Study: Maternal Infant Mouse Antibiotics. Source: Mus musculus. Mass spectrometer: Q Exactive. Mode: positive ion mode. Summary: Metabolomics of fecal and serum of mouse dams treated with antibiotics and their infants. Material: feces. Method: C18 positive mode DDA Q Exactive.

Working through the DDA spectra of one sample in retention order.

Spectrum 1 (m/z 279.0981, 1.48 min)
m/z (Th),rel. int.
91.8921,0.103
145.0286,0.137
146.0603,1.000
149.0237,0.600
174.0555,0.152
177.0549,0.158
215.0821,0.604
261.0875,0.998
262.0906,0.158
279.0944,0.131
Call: Likely formula C13H14N2O5 ([M+H]+, ion C13H15N2O5+). Class: Carboxylic acids and derivatives.
Peak assignments: 145.0286 = C9H5O2+ | 146.0603 = C9H8NO+ | 149.0237 = C8H5O3+ | 174.0555 = C10H8NO2+ | 177.0549 = C10H9O3+ | 215.0821 = C12H11N2O2+ (loss of CH2O2 + H2O) | 261.0875 = C13H13N2O4+ (loss of H2O)
Candidates for C13H14N2O5 [M+H]+, with the chance of each: 0.06 O=C(Cc1c[nH]c2cc(O)ccc12)NC(CO)C(=O)O (in silico) | 0.04 O=C(Cc1c[nH]c2ccc(O)cc12)NC(CO)C(=O)O (in silico) | 0.90 none of these

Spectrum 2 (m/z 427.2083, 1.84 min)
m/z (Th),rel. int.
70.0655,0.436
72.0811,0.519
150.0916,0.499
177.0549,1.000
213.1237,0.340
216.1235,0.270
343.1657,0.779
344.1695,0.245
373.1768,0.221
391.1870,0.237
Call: Likely formula C20H30N2O8 ([M+H]+, ion C20H31N2O8+).
Peak assignments: 70.0655 = C4H8N+ | 72.0811 = C4H10N+ | 150.0916 = C9H12NO+ | 177.0549 = C10H9O3+ | 213.1237 = C10H17N2O3+ | 216.1235 = C10H18NO4+ | 343.1657 = C19H23N2O4+ (loss of CH8O4) | 373.1768 = C20H25N2O5+ (loss of 3 H2O) | 391.1870 = C20H27N2O6+ (loss of 2 H2O)
Candidates for C20H30N2O8 [M+H]+, with the chance of each: 0.21 COc1cc(C=CC(=O)NCCCCNCC(=O)C(O)C(O)C(O)CO)ccc1O (in silico) | 0.79 none of these

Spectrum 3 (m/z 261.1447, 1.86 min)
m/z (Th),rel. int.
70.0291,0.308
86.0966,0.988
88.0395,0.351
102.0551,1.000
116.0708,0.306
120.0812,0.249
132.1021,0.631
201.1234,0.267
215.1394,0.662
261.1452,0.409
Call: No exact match. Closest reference: Ser-Ile, CCC(C)C(NC(=O)C(N)CO)C(=O)O ([M+H]+ 219.1339), shifted by +42.0106 (+C2H2O). Formula C11H20N2O5, [M+H]+. The formula is firmer than the structure.
Peak assignments: 86.0966 = C5H12N+ | 88.0395 = C3H6NO2+ | 102.0551 = C4H8NO2+ | 116.0708 = C5H10NO2+ | 132.1021 = C6H14NO2+ | 201.1234 = C9H17N2O3+ (loss of C2H4O2) | 215.1394 = C10H19N2O3+ (loss of CH2O2) | 261.1452 = C11H21N2O5+ (precursor)

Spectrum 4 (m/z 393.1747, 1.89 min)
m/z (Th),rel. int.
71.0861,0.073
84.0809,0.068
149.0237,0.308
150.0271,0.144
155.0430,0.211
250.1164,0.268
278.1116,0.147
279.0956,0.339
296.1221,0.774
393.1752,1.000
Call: Likely formula C16H26N4O6 ([M+Na]+, ion C16H26N4NaO6+).
Peak assignments: 71.0861 = C5H11+ | 84.0809 = C5H10N+ | 149.0237 = C8H5O3+ | 155.0430 = C4H8N2NaO3+ | 250.1164 = C10H17N3NaO3+ | 278.1116 = C11H17N3NaO4+ | 279.0956 = C11H16N2NaO5+ | 296.1221 = C11H19N3NaO5+ (loss of C5H7NO) | 393.1752 = C16H26N4NaO6+ (precursor)

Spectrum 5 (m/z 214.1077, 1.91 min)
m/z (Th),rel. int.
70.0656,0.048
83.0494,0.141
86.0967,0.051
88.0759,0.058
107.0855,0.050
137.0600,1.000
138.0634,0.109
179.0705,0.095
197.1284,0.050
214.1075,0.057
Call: Likely formula C10H12O4 ([M+NH4]+, ion C10H16NO4+).
Peak assignments: 83.0494 = C5H7O+ | 107.0855 = C8H11+ | 137.0600 = C8H9O2+ (loss of C2H7NO2) | 179.0705 = C10H11O3+ (loss of H2O + NH3) | 214.1075 = C10H16NO4+ (precursor)

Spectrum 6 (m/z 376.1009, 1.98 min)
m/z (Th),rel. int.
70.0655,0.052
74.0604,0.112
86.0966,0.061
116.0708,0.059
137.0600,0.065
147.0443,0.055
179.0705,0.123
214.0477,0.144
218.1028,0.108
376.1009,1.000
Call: Composition C16H19NNaO8+; not identified further. This ion alone may not settle the call.
Peak assignments: 70.0655 = C4H8N+ | 74.0604 = C3H8NO+ | 86.0966 = C5H12N+ | 116.0708 = C5H10NO2+ | 137.0600 = C8H9O2+ | 147.0443 = C9H7O2+ | 179.0705 = C10H11O3+ | 214.0477 = C10H9NNaO3+ | 218.1028 = C9H16NO5+ | 376.1009 = C16H19NNaO8+ (precursor)

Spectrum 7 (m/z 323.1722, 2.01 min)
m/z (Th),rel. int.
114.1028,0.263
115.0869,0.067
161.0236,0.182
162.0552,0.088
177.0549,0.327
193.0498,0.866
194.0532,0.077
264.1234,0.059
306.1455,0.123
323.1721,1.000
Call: Likely formula C15H22N4O4 ([M+H]+, ion C15H23N4O4+).
Peak assignments: 114.1028 = C5H12N3+ | 115.0869 = C5H11N2O+ | 161.0236 = C9H5O3+ | 162.0552 = C9H8NO2+ | 177.0549 = C10H9O3+ | 193.0498 = C10H9O4+ | 264.1234 = C14H18NO4+ (loss of CH5N3) | 306.1455 = C15H20N3O4+ (loss of NH3) | 323.1721 = C15H23N4O4+ (precursor)

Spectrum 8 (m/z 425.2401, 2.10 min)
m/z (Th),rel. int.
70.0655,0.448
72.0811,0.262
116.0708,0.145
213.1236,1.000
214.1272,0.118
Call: Composition C20H33N4O6+; not identified further.
Peak assignments: 70.0655 = C4H8N+ | 72.0811 = C4H10N+ | 116.0708 = C5H10NO2+ | 213.1236 = C10H17N2O3+

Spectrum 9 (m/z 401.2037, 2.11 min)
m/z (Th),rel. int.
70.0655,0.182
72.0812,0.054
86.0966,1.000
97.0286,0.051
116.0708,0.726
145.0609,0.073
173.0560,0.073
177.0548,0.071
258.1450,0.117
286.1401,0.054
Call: Likely formula C17H28N4O7 ([M+H]+, ion C17H29N4O7+).
Peak assignments: 70.0655 = C4H8N+ | 72.0812 = C4H10N+ | 86.0966 = C5H12N+ | 97.0286 = C5H5O2+ | 116.0708 = C5H10NO2+ | 145.0609 = C5H9N2O3+ | 173.0560 = C6H9N2O4+ | 177.0548 = C10H9O3+ | 258.1450 = C11H20N3O4+ | 286.1401 = C12H20N3O5+

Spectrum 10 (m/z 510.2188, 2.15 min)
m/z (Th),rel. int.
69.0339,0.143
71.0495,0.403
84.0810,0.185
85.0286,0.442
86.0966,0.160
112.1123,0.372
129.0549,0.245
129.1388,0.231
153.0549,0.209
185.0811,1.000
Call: Composition C21H36NO13+; not identified further.
Peak assignments: 69.0339 = C4H5O+ | 71.0495 = C4H7O+ | 85.0286 = C4H5O2+ | 129.0549 = C6H9O3+ | 153.0549 = C8H9O3+ | 185.0811 = C9H13O4+

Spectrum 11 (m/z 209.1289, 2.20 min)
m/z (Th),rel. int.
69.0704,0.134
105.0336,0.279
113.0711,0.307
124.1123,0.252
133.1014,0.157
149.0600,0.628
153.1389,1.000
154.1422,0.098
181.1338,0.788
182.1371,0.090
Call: Composition C11H17N2O2+; not identified further.
Peak assignments: 69.0704 = C5H9+ | 105.0336 = C7H5O+ | 113.0711 = C5H9N2O+ (loss of C6H8O) | 124.1123 = C8H14N+ (loss of C3H3NO2) | 133.1014 = C10H13+ (loss of CH4N2O2) | 149.0600 = C9H9O2+ (loss of C2H8N2) | 153.1389 = C9H17N2+ (loss of C2O2) | 181.1338 = C10H17N2O+ (loss of CO)

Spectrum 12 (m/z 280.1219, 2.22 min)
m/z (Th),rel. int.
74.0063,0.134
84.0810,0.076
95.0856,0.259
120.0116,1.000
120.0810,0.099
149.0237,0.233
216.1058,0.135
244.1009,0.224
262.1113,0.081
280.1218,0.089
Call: Likely formula C11H21NO5S ([M+H]+, ion C11H22NO5S+).
Peak assignments: 74.0063 = C2H4NS+ | 84.0810 = C5H10N+ | 95.0856 = C7H11+ | 120.0116 = C3H6NO2S+ | 120.0810 = C8H10N+ | 149.0237 = C8H5O3+ | 216.1058 = C10H18NO2S+ (loss of CH2O2 + H2O) | 244.1009 = C11H18NO3S+ (loss of 2 H2O) | 262.1113 = C11H20NO4S+ (loss of H2O) | 280.1218 = C11H22NO5S+ (precursor)
Candidates for C11H21NO5S [M+H]+, with the chance of each: 0.15 CCCCCC(O)C(SCC(N)C(=O)O)C(=O)O (in silico) | 0.85 none of these

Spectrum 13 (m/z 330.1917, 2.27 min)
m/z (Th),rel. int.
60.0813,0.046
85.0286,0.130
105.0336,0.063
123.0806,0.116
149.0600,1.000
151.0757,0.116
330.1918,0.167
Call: Composition C16H28NO6+; not identified further. Class: Fatty Acyls.
Peak assignments: 60.0813 = C3H10N+ | 85.0286 = C4H5O2+ | 105.0336 = C7H5O+ | 123.0806 = C8H11O+ | 149.0600 = C9H9O2+ | 151.0757 = C9H11O2+ | 330.1918 = C16H28NO6+ (precursor)

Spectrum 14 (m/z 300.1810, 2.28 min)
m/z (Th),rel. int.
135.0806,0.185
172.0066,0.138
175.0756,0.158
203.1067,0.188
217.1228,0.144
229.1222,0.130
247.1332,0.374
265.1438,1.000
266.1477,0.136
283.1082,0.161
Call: Likely formula C15H22O5 ([M+NH4]+, ion C15H26NO5+).
Peak assignments: 135.0806 = C9H11O+ | 203.1067 = C13H15O2+ (loss of C2H11NO3) | 217.1228 = C14H17O2+ (loss of CH9NO3) | 229.1222 = C15H17O2+ (loss of H9NO3) | 247.1332 = C15H19O3+ (loss of 2 H2O + NH3) | 265.1438 = C15H21O4+ (loss of H2O + NH3)

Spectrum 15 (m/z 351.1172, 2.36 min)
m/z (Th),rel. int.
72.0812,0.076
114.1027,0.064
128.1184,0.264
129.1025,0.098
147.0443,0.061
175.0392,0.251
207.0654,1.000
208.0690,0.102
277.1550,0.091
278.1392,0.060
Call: Likely formula C14H20N2O7 ([M+Na]+, ion C14H20N2NaO7+). This ion alone may not settle the call.
Peak assignments: 72.0812 = C4H10N+ | 129.1025 = C6H13N2O+ | 147.0443 = C9H7O2+ | 175.0392 = C10H7O3+ | 207.0654 = C11H11O4+

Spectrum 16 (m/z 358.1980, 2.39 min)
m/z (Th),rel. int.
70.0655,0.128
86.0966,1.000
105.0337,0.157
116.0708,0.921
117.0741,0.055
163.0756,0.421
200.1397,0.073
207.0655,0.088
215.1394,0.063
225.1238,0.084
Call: Likely formula C16H27N3O6 ([M+H]+, ion C16H28N3O6+).
Peak assignments: 70.0655 = C4H8N+ | 86.0966 = C5H12N+ | 105.0337 = C7H5O+ | 116.0708 = C5H10NO2+ | 163.0756 = C10H11O2+ | 200.1397 = C9H18N3O2+ | 215.1394 = C10H19N2O3+ | 225.1238 = C11H17N2O3+

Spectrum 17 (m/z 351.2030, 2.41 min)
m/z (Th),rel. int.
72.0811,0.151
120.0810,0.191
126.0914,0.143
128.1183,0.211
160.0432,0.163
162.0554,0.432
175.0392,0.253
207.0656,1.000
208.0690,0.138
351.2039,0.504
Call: Likely formula C17H26N4O4 ([M+H]+, ion C17H27N4O4+).
Peak assignments: 72.0811 = C4H10N+ | 120.0810 = C8H10N+ | 126.0914 = C7H12NO+ | 128.1183 = C6H14N3+ | 162.0554 = C9H8NO2+ | 175.0392 = C10H7O3+ | 207.0656 = C11H11O4+ | 351.2039 = C17H27N4O4+ (precursor)

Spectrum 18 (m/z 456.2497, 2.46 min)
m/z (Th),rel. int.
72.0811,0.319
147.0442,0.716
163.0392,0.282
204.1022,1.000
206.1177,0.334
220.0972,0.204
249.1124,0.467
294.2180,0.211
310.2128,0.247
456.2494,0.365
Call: Likely formula C25H33N3O5 ([M+H]+, ion C25H34N3O5+). Class: Cinnamic acids and derivatives.
Peak assignments: 72.0811 = C4H10N+ | 147.0442 = C9H7O2+ | 163.0392 = C9H7O3+ | 204.1022 = C12H14NO2+ | 206.1177 = C12H16NO2+ | 220.0972 = C12H14NO3+ | 249.1124 = C14H17O4+ | 294.2180 = C16H28N3O2+ | 310.2128 = C16H28N3O3+ | 456.2494 = C25H34N3O5+ (precursor)
Candidates for C25H33N3O5 [M+H]+, with the chance of each: 0.11 NCCCNCCCCN(C(=O)C=Cc1ccc(O)cc1)C(=O)CCc1ccc(O)c(O)c1 | 0.06 O=C(C=Cc1ccc(O)cc1)NCCCNCCCCNC(=O)CCc1ccc(O)c(O)c1 (in silico) | 0.83 none of these

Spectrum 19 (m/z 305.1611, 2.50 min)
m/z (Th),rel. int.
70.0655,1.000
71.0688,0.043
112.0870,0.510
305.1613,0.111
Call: Ion formula probably C15H21N4O3+.
Peak assignments: 70.0655 = C4H8N+ | 112.0870 = C5H10N3+ | 305.1613 = C15H21N4O3+ (precursor)
Candidates for C15H20N4O3 [M+H]+, with the chance of each: 0.13 COc1cc(C=CC(=O)NC2CCCN2C(=N)N)ccc1O (in silico) | 0.87 none of these

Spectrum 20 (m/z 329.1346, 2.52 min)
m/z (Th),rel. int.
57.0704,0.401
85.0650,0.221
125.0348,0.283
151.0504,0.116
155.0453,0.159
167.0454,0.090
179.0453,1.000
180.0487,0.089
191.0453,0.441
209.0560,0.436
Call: Likely formula C14H20N2O7 ([M+H]+, ion C14H21N2O7+).
Peak assignments: 57.0704 = C4H9+ | 85.0650 = C5H9O+ | 125.0348 = C5H5N2O2+ | 151.0504 = C7H7N2O2+ | 155.0453 = C6H7N2O3+ | 167.0454 = C7H7N2O3+ | 179.0453 = C8H7N2O3+ | 209.0560 = C9H9N2O4+

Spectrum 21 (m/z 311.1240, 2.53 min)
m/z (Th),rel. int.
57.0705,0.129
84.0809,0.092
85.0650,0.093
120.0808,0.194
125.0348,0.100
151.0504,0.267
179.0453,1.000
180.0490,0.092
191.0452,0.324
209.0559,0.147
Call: Composition C14H19N2O6+; not identified further.
Peak assignments: 57.0705 = C4H9+ | 84.0809 = C5H10N+ | 85.0650 = C5H9O+ | 120.0808 = C8H10N+ | 125.0348 = C5H5N2O2+ | 151.0504 = C7H7N2O2+ | 179.0453 = C8H7N2O3+ | 191.0452 = C9H7N2O3+ | 209.0559 = C9H9N2O4+

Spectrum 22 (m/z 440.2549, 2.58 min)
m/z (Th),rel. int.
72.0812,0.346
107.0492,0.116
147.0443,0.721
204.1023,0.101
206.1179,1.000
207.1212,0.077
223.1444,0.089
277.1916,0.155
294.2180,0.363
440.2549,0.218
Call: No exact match. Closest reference: Dicoumaroyl Spermidine, O=C(C=Cc1ccc(O)cc1)NCCCCNCCCNC(=O)C=Cc1ccc(O)cc1 ([M+H]+ 438.2387), shifted by +2.0157 (+H2). That gives C25H33N3O4 ([M+H]+). Treat the relationship as a lead only.
Peak assignments: 72.0812 = C4H10N+ | 147.0443 = C9H7O2+ | 204.1023 = C12H14NO2+ | 206.1179 = C12H16NO2+ | 223.1444 = C12H19N2O2+ | 277.1916 = C16H25N2O2+ | 294.2180 = C16H28N3O2+ | 440.2549 = C25H34N3O4+ (precursor)

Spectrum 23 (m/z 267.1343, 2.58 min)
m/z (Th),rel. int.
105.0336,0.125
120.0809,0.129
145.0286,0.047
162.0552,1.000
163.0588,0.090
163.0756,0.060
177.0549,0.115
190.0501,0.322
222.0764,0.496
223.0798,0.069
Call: Composition C13H19N2O4+; not identified further.
Peak assignments: 105.0336 = C7H5O+ | 120.0809 = C8H10N+ | 145.0286 = C9H5O2+ | 162.0552 = C9H8NO2+ | 163.0756 = C10H11O2+ | 177.0549 = C10H9O3+ (loss of C3H10N2O) | 190.0501 = C10H8NO3+ (loss of C3H11NO) | 222.0764 = C11H12NO4+ (loss of C2H7N)

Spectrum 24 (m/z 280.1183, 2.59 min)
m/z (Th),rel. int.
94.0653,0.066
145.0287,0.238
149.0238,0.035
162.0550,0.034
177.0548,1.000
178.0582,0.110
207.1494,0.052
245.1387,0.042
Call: Composition C14H18NO5+; not identified further.
Peak assignments: 94.0653 = C6H8N+ | 145.0287 = C9H5O2+ | 177.0548 = C10H9O3+

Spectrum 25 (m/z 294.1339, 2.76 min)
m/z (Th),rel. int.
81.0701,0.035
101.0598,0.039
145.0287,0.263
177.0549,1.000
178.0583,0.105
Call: Composition C15H20NO5+; not identified further.
Peak assignments: 145.0287 = C9H5O2+ | 177.0549 = C10H9O3+

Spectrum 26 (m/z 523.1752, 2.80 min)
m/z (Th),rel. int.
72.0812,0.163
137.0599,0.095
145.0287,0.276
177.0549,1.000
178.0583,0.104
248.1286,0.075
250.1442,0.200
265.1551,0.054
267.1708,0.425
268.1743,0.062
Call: Likely formula C24H30N2O9S ([M+H]+, ion C24H31N2O9S+).
Peak assignments: 72.0812 = C4H10N+ | 137.0599 = C8H9O2+ | 145.0287 = C9H5O2+ | 177.0549 = C10H9O3+ | 248.1286 = C14H18NO3+ | 250.1442 = C14H20NO3+ | 265.1551 = C14H21N2O3+ | 267.1708 = C14H23N2O3+
Candidates for C24H30N2O9S [M+H]+, with the chance of each: 0.18 COc1cc(CCC(=O)NCCCCNC(=O)C=Cc2ccc(OS(=O)(=O)O)c(OC)c2)ccc1O (in silico) | 0.82 none of these

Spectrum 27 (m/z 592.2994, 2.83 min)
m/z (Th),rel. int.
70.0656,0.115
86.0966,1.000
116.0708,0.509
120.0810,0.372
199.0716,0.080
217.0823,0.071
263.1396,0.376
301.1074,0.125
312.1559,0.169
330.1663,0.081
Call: Likely formula C28H41N5O9 ([M+H]+, ion C28H42N5O9+). Class: Polypeptides.
Peak assignments: 70.0656 = C4H8N+ | 86.0966 = C5H12N+ | 116.0708 = C5H10NO2+ | 120.0810 = C8H10N+ | 199.0716 = C8H11N2O4+ | 217.0823 = C8H13N2O5+ | 263.1396 = C14H19N2O3+ | 301.1074 = C17H17O5+ | 312.1559 = C14H22N3O5+ | 330.1663 = C14H24N3O6+
Candidates for C28H41N5O9 [M+H]+, with the chance of each: 0.15 CCC(C)C(NC(=O)C(NC(=O)C(N)CC(=O)O)C(C)O)C(=O)NC(Cc1ccccc1)C(=O)N1CCCC1C(=O)O (in silico) | 0.85 none of these

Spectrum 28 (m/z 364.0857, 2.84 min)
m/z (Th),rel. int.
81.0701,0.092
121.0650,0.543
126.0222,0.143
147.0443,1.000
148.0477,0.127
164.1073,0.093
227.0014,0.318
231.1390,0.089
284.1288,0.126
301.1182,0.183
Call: Likely formula C17H17NO6S ([M+H]+, ion C17H18NO6S+).
Peak assignments: 81.0701 = C6H9+ | 121.0650 = C8H9O+ | 126.0222 = C2H8NO3S+ | 147.0443 = C9H7O2+ | 164.1073 = C10H14NO+ | 227.0014 = C9H7O5S+ | 284.1288 = C17H18NO3+ (loss of SO3)
Candidates for C17H17NO6S [M+H]+, with the chance of each: 0.20 O=C(C=Cc1ccc(OS(=O)(=O)O)cc1)NCCc1ccc(O)cc1 (in silico) | 0.80 none of these

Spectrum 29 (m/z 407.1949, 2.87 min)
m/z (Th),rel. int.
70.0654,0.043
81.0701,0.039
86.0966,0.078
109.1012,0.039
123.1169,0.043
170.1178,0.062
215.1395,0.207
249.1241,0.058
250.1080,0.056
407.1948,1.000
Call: Likely formula C22H28N2O4 ([M+Na]+, ion C22H28N2NaO4+). This ion alone may not settle the call.
Peak assignments: 70.0654 = C4H8N+ | 81.0701 = C6H9+ | 86.0966 = C5H12N+ | 109.1012 = C8H13+ | 123.1169 = C9H15+ | 170.1178 = C9H16NO2+ | 215.1395 = C10H19N2O3+ | 249.1241 = C13H17N2O3+ | 250.1080 = C13H16NO4+ | 407.1948 = C22H28N2NaO4+ (precursor)

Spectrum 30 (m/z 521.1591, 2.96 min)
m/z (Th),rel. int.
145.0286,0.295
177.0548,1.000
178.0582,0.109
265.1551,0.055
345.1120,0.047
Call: Likely formula C24H28N2O9S ([M+H]+, ion C24H29N2O9S+).
Peak assignments: 145.0286 = C9H5O2+ | 177.0548 = C10H9O3+ | 265.1551 = C14H21N2O3+
Candidates for C24H28N2O9S [M+H]+, with the chance of each: 0.14 COc1cc(C=CC(=O)NCCCCNC(=O)C=Cc2ccc(OS(=O)(=O)O)c(OC)c2)ccc1O (in silico) | 0.86 none of these

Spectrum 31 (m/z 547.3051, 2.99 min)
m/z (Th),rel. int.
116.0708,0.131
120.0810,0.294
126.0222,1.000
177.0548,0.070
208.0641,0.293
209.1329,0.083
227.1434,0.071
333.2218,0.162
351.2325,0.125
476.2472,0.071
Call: Ion formula probably C26H47N2O8S+.
Peak assignments: 116.0708 = C5H10NO2+ | 120.0810 = C8H10N+ | 126.0222 = C2H8NO3S+ | 177.0548 = C10H9O3+ | 208.0641 = C7H14NO4S+ | 227.1434 = C16H19O+ | 476.2472 = C26H38NO5S+ (loss of H9NO3)
Candidates for C26H43NO8S [M+NH4]+, with the chance of each: 0.14 CC(C=CC(=O)NCCS(=O)(=O)O)C1CCC2C3C(O)C(O)C4CC(O)CCC4(C)C3CC(O)C12C | 0.86 none of these

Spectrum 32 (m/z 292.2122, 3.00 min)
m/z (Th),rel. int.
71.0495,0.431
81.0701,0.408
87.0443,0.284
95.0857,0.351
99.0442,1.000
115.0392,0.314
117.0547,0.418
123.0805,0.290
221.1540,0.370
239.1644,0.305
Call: Composition C14H30NO5+; not identified further.
Peak assignments: 71.0495 = C4H7O+ | 81.0701 = C6H9+ | 87.0443 = C4H7O2+ | 95.0857 = C7H11+ | 99.0442 = C5H7O2+ | 115.0392 = C5H7O3+ | 117.0547 = C5H9O3+ | 123.0805 = C8H11O+ | 221.1540 = C14H21O2+ (loss of H9NO3) | 239.1644 = C14H23O3+ (loss of 2 H2O + NH3)

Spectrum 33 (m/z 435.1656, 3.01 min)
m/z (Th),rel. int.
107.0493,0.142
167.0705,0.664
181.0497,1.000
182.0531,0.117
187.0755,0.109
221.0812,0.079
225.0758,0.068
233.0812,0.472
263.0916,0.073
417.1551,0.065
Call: Likely formula C22H26O9 ([M+H]+, ion C22H27O9+).
Peak assignments: 107.0493 = C7H7O+ | 167.0705 = C9H11O3+ | 181.0497 = C9H9O4+ | 187.0755 = C12H11O2+ | 221.0812 = C12H13O4+ | 225.0758 = C11H13O5+ | 233.0812 = C13H13O4+ | 263.0916 = C14H15O5+ | 417.1551 = C22H25O8+ (loss of H2O)
Candidates for C22H26O9 [M+H]+, with the chance of each: 0.45 Ciwujiatone, COc1cc(C(=O)C2COC(c3cc(OC)c(O)c(OC)c3)C2CO)cc(OC)c1O | 0.03 COc1cc(C2OCC3C2COC3(O)c2cc(OC)c(O)c(OC)c2)cc(OC)c1O (in silico) | 0.52 none of these

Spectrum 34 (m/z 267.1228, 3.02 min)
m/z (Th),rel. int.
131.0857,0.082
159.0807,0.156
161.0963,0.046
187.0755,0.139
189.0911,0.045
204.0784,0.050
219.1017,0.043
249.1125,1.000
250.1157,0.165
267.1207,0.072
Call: Likely formula C14H18O5 ([M+H]+, ion C14H19O5+).
Peak assignments: 131.0857 = C10H11+ | 159.0807 = C11H11O+ | 161.0963 = C11H13O+ | 187.0755 = C12H11O2+ (loss of C2H8O3) | 189.0911 = C12H13O2+ (loss of C2H6O3) | 219.1017 = C13H15O3+ (loss of CH4O2) | 249.1125 = C14H17O4+ (loss of H2O) | 267.1207 = C14H19O5+ (precursor)

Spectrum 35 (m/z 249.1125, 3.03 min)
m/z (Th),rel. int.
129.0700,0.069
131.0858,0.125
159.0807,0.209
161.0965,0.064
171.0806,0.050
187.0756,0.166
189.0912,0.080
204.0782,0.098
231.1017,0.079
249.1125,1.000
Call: Composition C14H17O4+; not identified further. Co-elutes with 34, which gives this ion as a fragment: possibly formed in the source.
Peak assignments: 129.0700 = C10H9+ | 131.0858 = C10H11+ | 159.0807 = C11H11O+ (loss of C3H6O3) | 161.0965 = C11H13O+ (loss of C3H4O3) | 171.0806 = C12H11O+ (loss of C2H6O3) | 187.0756 = C12H11O2+ (loss of C2H6O2) | 189.0912 = C12H13O2+ (loss of C2H4O2) | 204.0782 = C12H12O3+• | 231.1017 = C14H15O3+ (loss of H2O) | 249.1125 = C14H17O4+ (precursor)

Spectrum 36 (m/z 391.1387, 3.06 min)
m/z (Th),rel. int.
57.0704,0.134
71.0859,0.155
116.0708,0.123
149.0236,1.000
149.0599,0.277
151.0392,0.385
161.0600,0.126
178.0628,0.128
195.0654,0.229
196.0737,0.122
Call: Likely formula C20H22O8 ([M+H]+, ion C20H23O8+).
Peak assignments: 57.0704 = C4H9+ | 71.0859 = C5H11+ | 149.0236 = C8H5O3+ | 149.0599 = C9H9O2+ | 151.0392 = C8H7O3+ | 161.0600 = C10H9O2+ | 178.0628 = C10H10O3+• | 195.0654 = C10H11O4+ | 196.0737 = C10H12O4+•

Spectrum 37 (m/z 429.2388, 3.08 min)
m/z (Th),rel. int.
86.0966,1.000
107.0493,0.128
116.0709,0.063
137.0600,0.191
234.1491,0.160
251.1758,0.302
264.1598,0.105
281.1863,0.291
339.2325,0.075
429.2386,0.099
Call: Likely formula C24H32N2O5 ([M+H]+, ion C24H33N2O5+). Class: Phenols.
Peak assignments: 86.0966 = C5H12N+ | 107.0493 = C7H7O+ | 116.0709 = C5H10NO2+ | 137.0600 = C8H9O2+ | 234.1491 = C14H20NO2+ | 251.1758 = C14H23N2O2+ | 264.1598 = C15H22NO3+ | 281.1863 = C15H25N2O3+ | 339.2325 = C23H31O2+ (loss of CH2N2O3) | 429.2386 = C24H33N2O5+ (precursor)
Candidates for C24H32N2O5 [M+H]+, with the chance of each: 0.22 COc1cc(CCC(=O)NCCCCCNC(=O)CCc2ccc(O)cc2)ccc1O (in silico) | 0.78 none of these

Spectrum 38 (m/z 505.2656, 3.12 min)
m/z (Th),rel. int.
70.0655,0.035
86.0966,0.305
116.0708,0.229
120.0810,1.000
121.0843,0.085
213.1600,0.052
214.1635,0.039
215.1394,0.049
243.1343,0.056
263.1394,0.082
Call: Composition C25H37N4O7+; not identified further.
Peak assignments: 86.0966 = C5H12N+ | 116.0708 = C5H10NO2+ | 120.0810 = C8H10N+ | 213.1600 = C11H21N2O2+ | 215.1394 = C10H19N2O3+ | 243.1343 = C11H19N2O4+ | 263.1394 = C14H19N2O3+
